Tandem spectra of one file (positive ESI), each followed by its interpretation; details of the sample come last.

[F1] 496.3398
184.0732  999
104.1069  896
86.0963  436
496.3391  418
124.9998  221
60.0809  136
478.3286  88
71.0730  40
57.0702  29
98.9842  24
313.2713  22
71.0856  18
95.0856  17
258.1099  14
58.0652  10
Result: lysophosphatidylcholine; LPC 16:0; C24H50NO7P; [M+H]+. RT 7.6 min.
Fragment ions: 496.3391 = precursor; 478.3286 = C24H49NO6P+ loss of H2O; 184.0732 = C5H15NO4P+; 124.9998 = C2H6O4P+; 104.1069 = C5H14NO+; 86.0963 = C5H12N+; 60.0809 = C3H10N+

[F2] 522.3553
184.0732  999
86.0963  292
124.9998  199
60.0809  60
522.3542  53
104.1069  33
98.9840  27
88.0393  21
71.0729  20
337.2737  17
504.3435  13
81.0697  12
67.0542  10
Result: [M+H]+ of LPC 18:1, C26H52NO7P (rule-based lipid annotation). RT 7.6 min.
Fragment ions: 522.3542 = precursor; 184.0732 = C5H15NO4P+; 124.9998 = C2H6O4P+; 86.0963 = C5H12N+; 60.0809 = C3H10N+

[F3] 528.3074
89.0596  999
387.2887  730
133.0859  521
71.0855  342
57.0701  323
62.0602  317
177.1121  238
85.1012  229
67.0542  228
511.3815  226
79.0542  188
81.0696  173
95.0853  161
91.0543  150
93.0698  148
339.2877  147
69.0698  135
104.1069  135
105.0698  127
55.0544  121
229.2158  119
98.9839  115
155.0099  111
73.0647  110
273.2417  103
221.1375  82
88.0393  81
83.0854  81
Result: Fragments are those of a lysophosphatidylethanolamine. Mass fits LPE 22:5, C27H46NO7P, as [M+H]+. The chain is known only by its carbons and double bonds. RT 7.6 min.
Fragment ions: 387.2887 = C25H39O3+ loss of C2H8NO4P; 273.2417 = C16H33O3+; 229.2158 = C14H29O2+; 155.0099 = C3H8O5P+; 105.0698 = C8H9+; 98.9839 = H4O4P+; 95.0853 = C7H11+; 93.0698 = C7H9+; 91.0543 = C7H7+; 88.0393 = C3H6NO2+; 85.1012 = C6H13+; 83.0854 = C6H11+; 81.0696 = C6H9+; 79.0542 = C6H7+; 73.0647 = C4H9O+; 71.0855 = C5H11+; 69.0698 = C5H9+; 67.0542 = C5H7+; 62.0602 = C2H8NO+; 57.0701 = C4H9+; 55.0544 = C4H7+

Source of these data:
Source: Mus musculus
MS platform: Q Exactive
Title: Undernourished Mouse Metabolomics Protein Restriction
